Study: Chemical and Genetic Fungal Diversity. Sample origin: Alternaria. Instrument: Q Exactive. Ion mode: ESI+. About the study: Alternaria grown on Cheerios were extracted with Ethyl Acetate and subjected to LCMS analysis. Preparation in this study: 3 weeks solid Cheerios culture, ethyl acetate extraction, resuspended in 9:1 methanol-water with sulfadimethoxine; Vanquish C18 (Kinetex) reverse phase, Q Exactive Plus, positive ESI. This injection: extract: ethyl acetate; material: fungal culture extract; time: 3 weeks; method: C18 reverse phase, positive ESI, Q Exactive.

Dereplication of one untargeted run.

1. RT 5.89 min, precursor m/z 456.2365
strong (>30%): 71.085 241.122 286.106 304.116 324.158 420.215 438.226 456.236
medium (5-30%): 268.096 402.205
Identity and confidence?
Composition C26H34NO6+; not identified further.
Fragment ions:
  71.085 C5H11+
  241.122 C16H17O2+
  268.096 C16H14NO3+
  286.106 C16H16NO4+
  304.116 C16H18NO5+
  324.158 C20H22NO3+
  402.205 C26H28NO3+ (3 H2O lost)
  420.215 C26H30NO4+ (2 H2O lost)
  438.226 C26H32NO5+ (H2O lost)
  456.236 C26H34NO6+ precursor

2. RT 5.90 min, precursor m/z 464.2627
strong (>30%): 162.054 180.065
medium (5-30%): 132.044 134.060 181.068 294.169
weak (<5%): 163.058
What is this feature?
No confident match or formula.

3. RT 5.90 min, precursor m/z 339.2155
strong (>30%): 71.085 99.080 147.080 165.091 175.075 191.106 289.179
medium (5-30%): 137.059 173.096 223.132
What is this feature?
Composition C19H31O5+; not identified further.
Fragment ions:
  71.085 C5H11+
  99.080 C6H11O+
  137.059 C8H9O2+
  147.080 C10H11O+
  165.091 C10H13O2+
  173.096 C12H13O+
  175.075 C11H11O2+
  191.106 C12H15O2+
  223.132 C13H19O3+
  289.179 C18H25O3+ (CH6O2 lost)

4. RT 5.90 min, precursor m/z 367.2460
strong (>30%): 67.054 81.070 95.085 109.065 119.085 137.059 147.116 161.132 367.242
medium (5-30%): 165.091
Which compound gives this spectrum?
Not annotated.

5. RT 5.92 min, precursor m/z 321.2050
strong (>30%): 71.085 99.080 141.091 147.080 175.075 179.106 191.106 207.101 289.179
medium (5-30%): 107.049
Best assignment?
Composition C19H29O4+; not identified further.
Fragment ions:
  71.085 C5H11+
  99.080 C6H11O+
  107.049 C7H7O+
  141.091 C8H13O2+
  147.080 C10H11O+
  175.075 C11H11O2+
  179.106 C11H15O2+
  191.106 C12H15O2+
  207.101 C12H15O3+
  289.179 C18H25O3+ (CH4O lost)

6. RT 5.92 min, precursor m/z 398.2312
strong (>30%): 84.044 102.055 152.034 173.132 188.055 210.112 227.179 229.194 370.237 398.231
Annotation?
C24H32NO4+; most likely C24H31NO4 as [M+H]+. No structure assigned.
Fragment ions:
  84.044 C4H6NO+
  102.055 C4H8NO2+
  152.034 C7H6NO3+
  173.132 C13H17+
  210.112 C11H16NO3+
  227.179 C17H23+
  229.194 C17H25+
  370.237 C23H32NO3+ (CO lost)
  398.231 C24H32NO4+ precursor
Structure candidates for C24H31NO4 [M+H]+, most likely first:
  Altercrasin E, CC=CC1C=C2C=CC3CC(C)CCC3C2(C)C(=O)C12C(=O)NC(C(C)O)C2=O, p=15%
  CC=CC=CC1C=CC2CC(C)C=CC2C1(C)C(O)=C1C(=O)NC(C(C)O)C1=O (in silico), p=10%
  other, p=75%

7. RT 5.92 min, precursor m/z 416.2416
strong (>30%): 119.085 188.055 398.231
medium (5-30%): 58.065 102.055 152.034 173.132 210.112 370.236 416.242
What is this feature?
C24H34NO5+; most likely C24H33NO5 as [M+H]+. No structure assigned.
Fragment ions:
  58.065 C3H8N+
  102.055 C4H8NO2+
  119.085 C9H11+
  152.034 C7H6NO3+
  173.132 C13H17+
  188.055 C7H10NO5+
  210.112 C11H16NO3+
  370.236 C23H32NO3+ (CH2O2 lost)
  398.231 C24H32NO4+ (H2O lost)
  416.242 C24H34NO5+ precursor

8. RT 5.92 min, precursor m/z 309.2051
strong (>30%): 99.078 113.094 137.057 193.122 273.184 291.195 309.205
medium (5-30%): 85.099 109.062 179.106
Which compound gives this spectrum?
Composition C18H29O4+; not identified further.
Fragment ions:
  179.106 C11H15O2+
  193.122 C12H17O2+
  273.184 C18H25O2+ (2 H2O lost)
  291.195 C18H27O3+ (H2O lost)
  309.205 C18H29O4+ precursor

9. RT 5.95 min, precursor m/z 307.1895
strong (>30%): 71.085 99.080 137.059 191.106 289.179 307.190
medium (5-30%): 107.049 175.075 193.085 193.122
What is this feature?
Composition C18H27O4+; not identified further.
Fragment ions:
  71.085 C5H11+
  99.080 C6H11O+
  107.049 C7H7O+
  137.059 C8H9O2+
  175.075 C11H11O2+
  191.106 C12H15O2+
  193.085 C11H13O3+
  193.122 C12H17O2+
  289.179 C18H25O3+ (H2O lost)
  307.190 C18H27O4+ precursor

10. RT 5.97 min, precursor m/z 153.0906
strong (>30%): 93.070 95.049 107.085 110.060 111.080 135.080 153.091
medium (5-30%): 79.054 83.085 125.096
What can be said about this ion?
Composition C9H13O2+; not identified further.
Fragment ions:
  79.054 C6H7+ (C3H6O2 lost)
  83.085 C6H11+ (C3H2O2 lost)
  93.070 C7H9+ (C2H4O2 lost)
  95.049 C6H7O+ (C3H6O lost)
  107.085 C8H11+ (CH2O2 lost)
  111.080 C7H11O+ (C2H2O lost)
  125.096 C8H13O+ (CO lost)
  135.080 C9H11O+ (H2O lost)
  153.091 C9H13O2+ precursor

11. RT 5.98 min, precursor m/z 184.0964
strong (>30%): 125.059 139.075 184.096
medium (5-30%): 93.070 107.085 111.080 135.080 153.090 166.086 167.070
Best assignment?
C9H14NO3+; most likely C9H13NO3 as [M+H]+. No structure assigned.
Fragment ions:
  93.070 C7H9+ (C2H5NO3 lost)
  107.085 C8H11+ (CH3NO3 lost)
  111.080 C7H11O+ (C2H3NO2 lost)
  125.059 C7H9O2+ (C2H5NO lost)
  139.075 C8H11O2+ (CH3NO lost)
  166.086 C9H12NO2+ (H2O lost)
  167.070 C9H11O3+ (NH3 lost)
  184.096 C9H14NO3+ precursor
Structure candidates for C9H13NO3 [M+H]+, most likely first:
  3-Aipta, CC(=O)C1=C(O)C(C(C)C)NC1=O, p=19%
  other, p=81%

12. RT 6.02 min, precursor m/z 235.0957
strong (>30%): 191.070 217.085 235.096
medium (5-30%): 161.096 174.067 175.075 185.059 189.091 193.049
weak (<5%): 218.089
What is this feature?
Composition C13H15O4+; not identified further.
Fragment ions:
  161.096 C11H13O+ (C2H2O3 lost)
  175.075 C11H11O2+ (C2H4O2 lost)
  185.059 C12H9O2+ (CH6O2 lost)
  189.091 C12H13O2+ (CH2O2 lost)
  191.070 C11H11O3+ (C2H4O lost)
  193.049 C10H9O4+ (C3H6 lost)
  217.085 C13H13O3+ (H2O lost)
  235.096 C13H15O4+ precursor

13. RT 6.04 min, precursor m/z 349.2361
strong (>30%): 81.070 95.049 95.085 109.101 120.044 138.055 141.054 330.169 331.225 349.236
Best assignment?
Composition C21H33O4+; not identified further.
Fragment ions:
  81.070 C6H9+
  95.049 C6H7O+
  95.085 C7H11+
  109.101 C8H13+
  141.054 C7H9O3+
  331.225 C21H31O3+ (H2O lost)
  349.236 C21H33O4+ precursor
Structure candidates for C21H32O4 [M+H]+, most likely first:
  CC(=O)C1(O)CCC2C3CCC4CC(O)CCC4(C)C3C(=O)CC21C, p=33%
  ACTG-toxin A, CC(C)=CCCC(C)C1=CCC(C)(O)C1CC1=C(O)C(O)CCC1=O, p=14%
  Tricycloalternarene 1b, CC(CO)CCCC(C)C1=CCC2(C)OC3=C(CC12)C(=O)C(O)CC3, p=6%
  Tricycloalternarene c, CC(C)=CCCC(C)(O)C1CCC2(C)OC3=C(CC12)C(=O)CCC3O, p=5%
  other, p=42%

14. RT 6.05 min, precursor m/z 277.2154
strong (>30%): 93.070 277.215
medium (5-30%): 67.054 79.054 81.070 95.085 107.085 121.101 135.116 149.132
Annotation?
Composition C18H29O2+; not identified further.
Fragment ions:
  67.054 C5H7+
  79.054 C6H7+
  81.070 C6H9+
  93.070 C7H9+
  95.085 C7H11+
  107.085 C8H11+
  135.116 C10H15+
  149.132 C11H17+
  277.215 C18H29O2+ precursor

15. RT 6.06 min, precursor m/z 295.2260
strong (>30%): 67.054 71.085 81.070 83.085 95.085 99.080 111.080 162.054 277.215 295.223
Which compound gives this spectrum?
C18H31O3+; most likely C18H30O3 as [M+H]+. No structure assigned.
Fragment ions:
  67.054 C5H7+
  71.085 C5H11+
  81.070 C6H9+
  83.085 C6H11+
  95.085 C7H11+
  99.080 C6H11O+
  111.080 C7H11O+
  277.215 C18H29O2+ (H2O lost)
  295.223 C18H31O3+ precursor

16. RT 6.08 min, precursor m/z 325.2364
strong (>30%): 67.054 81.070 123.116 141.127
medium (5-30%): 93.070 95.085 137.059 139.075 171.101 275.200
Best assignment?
C19H33O4+; most likely C19H32O4 as [M+H]+. No structure assigned.
Fragment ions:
  67.054 C5H7+
  81.070 C6H9+
  93.070 C7H9+
  95.085 C7H11+
  123.116 C9H15+
  137.059 C8H9O2+
  139.075 C8H11O2+
  141.127 C9H17O+
  171.101 C9H15O3+
  275.200 C18H27O2+ (CH6O2 lost)

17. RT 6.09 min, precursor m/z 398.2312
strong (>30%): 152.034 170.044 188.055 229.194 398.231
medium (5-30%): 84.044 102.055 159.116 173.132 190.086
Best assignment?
C24H32NO4+; most likely C24H31NO4 as [M+H]+. No structure assigned. Class: Pyrrolines.
Fragment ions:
  84.044 C4H6NO+
  102.055 C4H8NO2+
  152.034 C7H6NO3+
  159.116 C12H15+
  170.044 C7H8NO4+
  173.132 C13H17+
  190.086 C11H12NO2+
  229.194 C17H25+
  398.231 C24H32NO4+ precursor
Structure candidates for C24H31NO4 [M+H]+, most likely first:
  Altercrasin E, CC=CC1C=C2C=CC3CC(C)CCC3C2(C)C(=O)C12C(=O)NC(C(C)O)C2=O, p=15%
  CC=CC=CC1C=CC2CC(C)C=CC2C1(C)C(O)=C1C(=O)NC(C(C)O)C1=O (in silico), p=10%
  other, p=75%

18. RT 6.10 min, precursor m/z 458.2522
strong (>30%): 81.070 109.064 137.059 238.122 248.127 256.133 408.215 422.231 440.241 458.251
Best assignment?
Composition C26H36NO6+; not identified further.
Fragment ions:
  81.070 C6H9+
  109.064 C7H9O+
  137.059 C8H9O2+
  238.122 C16H16NO+
  248.127 C14H18NO3+
  256.133 C16H18NO2+
  408.215 C25H30NO4+ (CH6O2 lost)
  422.231 C26H32NO4+ (2 H2O lost)
  440.241 C26H34NO5+ (H2O lost)
  458.251 C26H36NO6+ precursor

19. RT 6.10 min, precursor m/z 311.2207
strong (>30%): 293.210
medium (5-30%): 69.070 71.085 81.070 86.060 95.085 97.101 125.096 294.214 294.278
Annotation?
Composition C18H31O4+; not identified further.
Fragment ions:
  69.070 C5H9+
  71.085 C5H11+
  81.070 C6H9+
  95.085 C7H11+
  97.101 C7H13+
  125.096 C8H13O+
  293.210 C18H29O3+ (H2O lost)

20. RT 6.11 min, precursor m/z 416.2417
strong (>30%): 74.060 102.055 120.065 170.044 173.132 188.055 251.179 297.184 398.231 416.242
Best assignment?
C24H34NO5+; most likely C24H33NO5 as [M+H]+. No structure assigned.
Fragment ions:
  74.060 C3H8NO+
  102.055 C4H8NO2+
  120.065 C4H10NO3+
  170.044 C7H8NO4+
  173.132 C13H17+
  188.055 C7H10NO5+
  251.179 C19H23+
  297.184 C20H25O2+
  398.231 C24H32NO4+ (H2O lost)
  416.242 C24H34NO5+ precursor

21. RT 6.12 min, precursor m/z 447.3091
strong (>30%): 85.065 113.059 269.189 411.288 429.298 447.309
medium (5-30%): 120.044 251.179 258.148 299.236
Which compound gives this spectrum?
Composition C27H43O5+; not identified further.
Fragment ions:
  85.065 C5H9O+
  113.059 C6H9O2+
  269.189 C19H25O+
  299.236 C21H31O+
  411.288 C27H39O3+ (2 H2O lost)
  429.298 C27H41O4+ (H2O lost)
  447.309 C27H43O5+ precursor

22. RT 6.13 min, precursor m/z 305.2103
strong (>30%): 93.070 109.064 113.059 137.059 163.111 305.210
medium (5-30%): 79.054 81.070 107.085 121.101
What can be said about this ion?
Composition C19H29O3+; not identified further.
Fragment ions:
  79.054 C6H7+
  81.070 C6H9+
  93.070 C7H9+
  107.085 C8H11+
  109.064 C7H9O+
  113.059 C6H9O2+
  137.059 C8H9O2+
  163.111 C11H15O+
  305.210 C19H29O3+ precursor

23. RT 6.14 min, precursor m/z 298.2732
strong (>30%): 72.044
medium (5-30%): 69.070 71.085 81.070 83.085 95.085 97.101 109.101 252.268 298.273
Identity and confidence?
Composition C18H36NO2+; not identified further.
Fragment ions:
  69.070 C5H9+
  71.085 C5H11+
  72.044 C3H6NO+
  81.070 C6H9+
  83.085 C6H11+
  95.085 C7H11+
  97.101 C7H13+
  109.101 C8H13+
  252.268 C17H34N+ (CH2O2 lost)
  298.273 C18H36NO2+ precursor

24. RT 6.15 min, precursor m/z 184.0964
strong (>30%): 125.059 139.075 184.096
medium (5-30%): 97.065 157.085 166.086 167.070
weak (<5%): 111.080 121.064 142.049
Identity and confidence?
C9H14NO3+; most likely C9H13NO3 as [M+H]+. No structure assigned.
Fragment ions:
  97.065 C6H9O+ (C3H5NO2 lost)
  111.080 C7H11O+ (C2H3NO2 lost)
  121.064 C8H9O+ (CH5NO2 lost)
  125.059 C7H9O2+ (C2H5NO lost)
  139.075 C8H11O2+ (CH3NO lost)
  142.049 C6H8NO3+ (C3H6 lost)
  157.085 C8H13O3+ (HCN lost)
  166.086 C9H12NO2+ (H2O lost)
  167.070 C9H11O3+ (NH3 lost)
  184.096 C9H14NO3+ precursor
Structure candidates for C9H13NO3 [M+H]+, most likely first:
  3-Aipta, CC(=O)C1=C(O)C(C(C)C)NC1=O, p=15%
  other, p=85%

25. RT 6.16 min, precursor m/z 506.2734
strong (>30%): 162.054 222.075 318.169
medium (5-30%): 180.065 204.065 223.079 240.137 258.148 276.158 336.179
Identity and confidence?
No annotation.

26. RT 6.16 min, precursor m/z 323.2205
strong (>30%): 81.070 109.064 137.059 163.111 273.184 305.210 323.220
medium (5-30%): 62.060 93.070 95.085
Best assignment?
Composition C19H31O4+; not identified further.
Fragment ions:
  81.070 C6H9+
  93.070 C7H9+
  95.085 C7H11+
  109.064 C7H9O+
  137.059 C8H9O2+
  163.111 C11H15O+
  273.184 C18H25O2+ (CH6O2 lost)
  305.210 C19H29O3+ (H2O lost)
  323.220 C19H31O4+ precursor

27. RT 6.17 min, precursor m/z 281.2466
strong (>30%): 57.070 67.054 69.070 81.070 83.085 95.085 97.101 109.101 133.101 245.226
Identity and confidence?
Composition C18H33O2+; not identified further.
Fragment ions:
  57.070 C4H9+
  67.054 C5H7+
  69.070 C5H9+
  81.070 C6H9+
  83.085 C6H11+
  95.085 C7H11+
  97.101 C7H13+
  109.101 C8H13+
  133.101 C10H13+
  245.226 C18H29+ (2 H2O lost)

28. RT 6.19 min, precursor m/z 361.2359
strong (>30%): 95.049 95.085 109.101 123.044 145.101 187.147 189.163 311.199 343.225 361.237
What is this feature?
C22H33O4+; most likely C22H32O4 as [M+H]+. No structure assigned. Class: Prenol lipids.
Fragment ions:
  95.049 C6H7O+
  95.085 C7H11+
  109.101 C8H13+
  123.044 C7H7O2+
  145.101 C11H13+
  187.147 C14H19+
  189.163 C14H21+
  311.199 C21H27O2+ (CH6O2 lost)
  343.225 C22H31O3+ (H2O lost)
  361.237 C22H33O4+ precursor

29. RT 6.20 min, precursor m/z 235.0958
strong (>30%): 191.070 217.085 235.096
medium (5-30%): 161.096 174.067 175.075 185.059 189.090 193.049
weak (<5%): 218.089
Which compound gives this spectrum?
C13H15O4+; most likely C13H14O4 as [M+H]+. No structure assigned.
Fragment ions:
  161.096 C11H13O+ (C2H2O3 lost)
  175.075 C11H11O2+ (C2H4O2 lost)
  185.059 C12H9O2+ (CH6O2 lost)
  189.090 C12H13O2+ (CH2O2 lost)
  191.070 C11H11O3+ (C2H4O lost)
  193.049 C10H9O4+ (C3H6 lost)
  217.085 C13H13O3+ (H2O lost)
  235.096 C13H15O4+ precursor

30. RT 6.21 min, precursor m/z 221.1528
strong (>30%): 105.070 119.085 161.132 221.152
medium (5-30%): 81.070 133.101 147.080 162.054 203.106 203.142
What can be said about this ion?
C14H21O2+; most likely C14H20O2 as [M+H]+. No structure assigned.
Fragment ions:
  81.070 C6H9+
  105.070 C8H9+
  119.085 C9H11+
  133.101 C10H13+ (C4H8O2 lost)
  147.080 C10H11O+ (C4H10O lost)
  161.132 C12H17+ (C2H4O2 lost)
  203.142 C14H19O+ (H2O lost)
  221.152 C14H21O2+ precursor
